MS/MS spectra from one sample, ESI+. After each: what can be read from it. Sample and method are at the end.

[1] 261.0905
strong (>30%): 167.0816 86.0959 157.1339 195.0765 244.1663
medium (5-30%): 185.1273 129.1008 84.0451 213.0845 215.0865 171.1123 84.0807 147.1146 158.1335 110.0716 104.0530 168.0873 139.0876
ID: C10H17N2O4S+; most likely C10H16N2O4S as [M+H]+. No structure assigned. Elutes at 57 s.
Ranked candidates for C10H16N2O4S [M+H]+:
  CSCCC1NC(=O)C(CCC(=O)O)NC1=O (in silico) 12%
  PyroGlu-Met, CSCCC(NC(=O)C1CCC(=O)N1)C(=O)O 4%
  not listed 84%
Annotated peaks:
  m/z 84.0451 C4H6NO+
  m/z 84.0807 C5H10N+
  m/z 86.0959 C5H12N+
  m/z 104.0530 C4H10NS+
  m/z 139.0876 C7H11N2O+
  m/z 157.1339 C8H17N2O+
  m/z 167.0816 C8H11N2O2+ (loss of C2H6O2S)
  m/z 171.1123 C8H15N2O2+ (loss of C2H2O2S)
  m/z 185.1273 C9H17N2O2+ (loss of CO2S)
  m/z 195.0765 C9H11N2O3+ (loss of CH6OS)

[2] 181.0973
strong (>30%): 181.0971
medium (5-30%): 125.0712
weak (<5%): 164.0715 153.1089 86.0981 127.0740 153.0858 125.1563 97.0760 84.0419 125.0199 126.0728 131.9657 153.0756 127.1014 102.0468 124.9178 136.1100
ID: The ion is C9H13N2O2+. May be an in-source fragment. Elutes at 123 s.
Annotated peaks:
  m/z 97.0760 C5H9N2+ (loss of C4H4O2)
  m/z 125.0712 C6H9N2O+ (loss of C3H4O)
  m/z 164.0715 C9H10NO2+ (loss of NH3)
  m/z 181.0971 C9H13N2O2+ (precursor)

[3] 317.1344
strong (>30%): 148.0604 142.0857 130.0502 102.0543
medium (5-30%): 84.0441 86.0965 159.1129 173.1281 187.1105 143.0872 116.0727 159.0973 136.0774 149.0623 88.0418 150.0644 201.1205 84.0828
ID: C13H21N2O7+; most likely C13H20N2O7 as [M+H]+. No structure assigned. Elutes at 125 s.
Annotated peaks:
  m/z 84.0441 C4H6NO+
  m/z 86.0965 C5H12N+
  m/z 102.0543 C4H8NO2+
  m/z 130.0502 C5H8NO3+
  m/z 142.0857 C7H12NO2+
  m/z 148.0604 C5H10NO4+
  m/z 159.1129 C7H15N2O2+
  m/z 173.1281 C8H17N2O2+

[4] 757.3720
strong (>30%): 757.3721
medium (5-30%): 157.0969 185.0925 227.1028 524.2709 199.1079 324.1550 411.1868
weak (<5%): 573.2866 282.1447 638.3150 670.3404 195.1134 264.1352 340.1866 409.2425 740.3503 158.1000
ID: C32H53N8O13+; most likely C32H52N8O13 as [M+H]+. No structure assigned. Elutes at 137 s.
Annotated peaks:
  m/z 157.0969 C7H13N2O2+
  m/z 185.0925 C8H13N2O3+
  m/z 195.1134 C10H15N2O2+
  m/z 199.1079 C9H15N2O3+
  m/z 264.1352 C13H18N3O3+
  m/z 638.3150 C28H44N7O10+
  m/z 670.3404 C29H48N7O11+ (loss of C3H5NO2)
  m/z 740.3503 C32H50N7O13+ (loss of NH3)
  m/z 757.3721 C32H53N8O13+ (precursor)

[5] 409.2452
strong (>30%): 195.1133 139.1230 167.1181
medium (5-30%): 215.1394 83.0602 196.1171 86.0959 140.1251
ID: C20H33N4O5+; most likely C20H32N4O5 as [M+H]+. No structure assigned. Elutes at 145 s.
Ranked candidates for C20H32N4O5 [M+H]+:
  CC(C)C(NC(=O)C1CCCN1C(=O)C1CCCN1C(=O)C1CCCN1)C(=O)O (in silico) 7%
  CC(C)C(NC(=O)C1CCCN1C(=O)C1CCCN1)C(=O)N1CCCC1C(=O)O (in silico) 5%
  not listed 88%
Annotated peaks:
  m/z 83.0602 C4H7N2+
  m/z 86.0959 C5H12N+
  m/z 139.1230 C8H15N2+
  m/z 167.1181 C9H15N2O+
  m/z 195.1133 C10H15N2O2+
  m/z 215.1394 C10H19N2O3+

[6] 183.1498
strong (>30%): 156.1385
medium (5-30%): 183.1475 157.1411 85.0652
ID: C10H19N2O+; most likely C10H18N2O as [M+H]+. No structure assigned. Elutes at 172 s.
Annotated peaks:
  m/z 85.0652 C5H9O+ (loss of C5H10N2)
  m/z 156.1385 C9H18NO+ (loss of HCN)
  m/z 183.1475 C10H19N2O+ (precursor)

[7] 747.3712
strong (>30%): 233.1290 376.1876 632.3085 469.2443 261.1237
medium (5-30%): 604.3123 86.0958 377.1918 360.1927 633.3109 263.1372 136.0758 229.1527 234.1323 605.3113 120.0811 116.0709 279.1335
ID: C39H51N6O9+; most likely C39H50N6O9 as [M+H]+. No structure assigned. Elutes at 175 s.
Ranked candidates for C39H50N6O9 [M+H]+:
  CC(C)CC(NC(=O)C(Cc1ccccc1)NC(=O)C1CCC(=O)N1)C(=O)N1CCCC1C(=O)NC(Cc1ccc(O)cc1)C(=O)N1CCCC1C(=O)O (in silico) 16%
  not listed 84%
Annotated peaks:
  m/z 86.0958 C5H12N+
  m/z 116.0709 C5H10NO2+
  m/z 120.0811 C8H10N+
  m/z 136.0758 C8H10NO+
  m/z 233.1290 C13H17N2O2+
  m/z 261.1237 C14H17N2O3+
  m/z 360.1927 C19H26N3O4+
  m/z 376.1876 C19H26N3O5+
  m/z 604.3123 C33H42N5O6+
  m/z 632.3085 C34H42N5O7+

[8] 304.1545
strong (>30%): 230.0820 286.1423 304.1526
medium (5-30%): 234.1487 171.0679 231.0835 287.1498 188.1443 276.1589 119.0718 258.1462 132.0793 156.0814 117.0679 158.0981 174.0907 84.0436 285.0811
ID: C17H22NO4+; most likely C17H21NO4 as [M+H]+. No structure assigned. Elutes at 186 s.
Annotated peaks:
  m/z 84.0436 C4H6NO+
  m/z 156.0814 C11H10N+
  m/z 171.0679 C11H9NO+•
  m/z 174.0907 C11H12NO+
  m/z 188.1443 C13H18N+
  m/z 230.0820 C13H12NO3+ (loss of C4H10O)
  m/z 234.1487 C14H20NO2+ (loss of C3H2O2)
  m/z 276.1589 C16H22NO3+ (loss of CO)
  m/z 286.1423 C17H20NO3+ (loss of H2O)
  m/z 287.1498 C17H21NO3+•
  m/z 304.1526 C17H22NO4+ (precursor)

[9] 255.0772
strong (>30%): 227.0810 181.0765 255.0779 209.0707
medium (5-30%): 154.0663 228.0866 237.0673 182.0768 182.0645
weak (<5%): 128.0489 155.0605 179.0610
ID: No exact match. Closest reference: 11-Hydroxycanthin-6-one, O=c1cccc2c1c1cc[nH]c3ccc(=O)n2c31 ([M+H]+ 237.0659), shifted by +18.0106 (+H2O). That gives C14H11N2O3+. Treat the relationship as a lead only. Elutes at 190 s.
Annotated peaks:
  m/z 128.0489 C9H6N+
  m/z 155.0605 C10H7N2+
  m/z 179.0610 C12H7N2+ (loss of C2H4O3)
  m/z 181.0765 C12H9N2+ (loss of C2H2O3)
  m/z 209.0707 C13H9N2O+ (loss of CH2O2)
  m/z 227.0810 C13H11N2O2+ (loss of CO)
  m/z 237.0673 C14H9N2O2+ (loss of H2O)
  m/z 255.0779 C14H11N2O3+ (precursor)

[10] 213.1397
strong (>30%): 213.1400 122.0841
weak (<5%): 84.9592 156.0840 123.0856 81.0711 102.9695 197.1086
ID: C14H17N2+; most likely C14H16N2 as [M+H]+. No structure assigned. Elutes at 218 s.
Annotated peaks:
  m/z 122.0841 C7H10N2+•
  m/z 213.1400 C14H17N2+ (precursor)

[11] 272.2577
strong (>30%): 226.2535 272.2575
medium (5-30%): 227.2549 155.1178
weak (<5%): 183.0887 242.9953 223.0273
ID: C16H34NO2+; most likely C16H33NO2 as [M+H]+. No structure assigned. Likely class: Carboxylic acids and derivatives. Elutes at 252 s.
Annotated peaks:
  m/z 226.2535 C15H32N+ (loss of CH2O2)
  m/z 272.2575 C16H34NO2+ (precursor)

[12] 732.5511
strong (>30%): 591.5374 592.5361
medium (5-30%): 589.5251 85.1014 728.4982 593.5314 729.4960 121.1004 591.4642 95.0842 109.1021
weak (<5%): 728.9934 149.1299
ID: The ion is C40H79NO8P+. Elutes at 469 s.
Annotated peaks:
  m/z 85.1014 C6H13+
  m/z 109.1021 C8H13+
  m/z 121.1004 C9H13+
  m/z 591.5374 C38H71O4+

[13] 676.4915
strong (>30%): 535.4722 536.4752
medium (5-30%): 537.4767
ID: PE 31:1, C36H70NO8P, [M+H]+; phosphatidylethanolamine by its class-specific fragments. Elutes at 545 s.
Annotated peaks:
  m/z 535.4722 C34H63O4+

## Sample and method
Instrument: maXis 4G
Study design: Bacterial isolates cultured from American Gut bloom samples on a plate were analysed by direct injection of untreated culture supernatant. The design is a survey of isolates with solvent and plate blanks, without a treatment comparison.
This injection: run type: blank; method: direct injection, maXis 4G
Study: AMG Bloom Attack untreated supernatant
Keywords: bloom, bacteria, cultures
MassIVE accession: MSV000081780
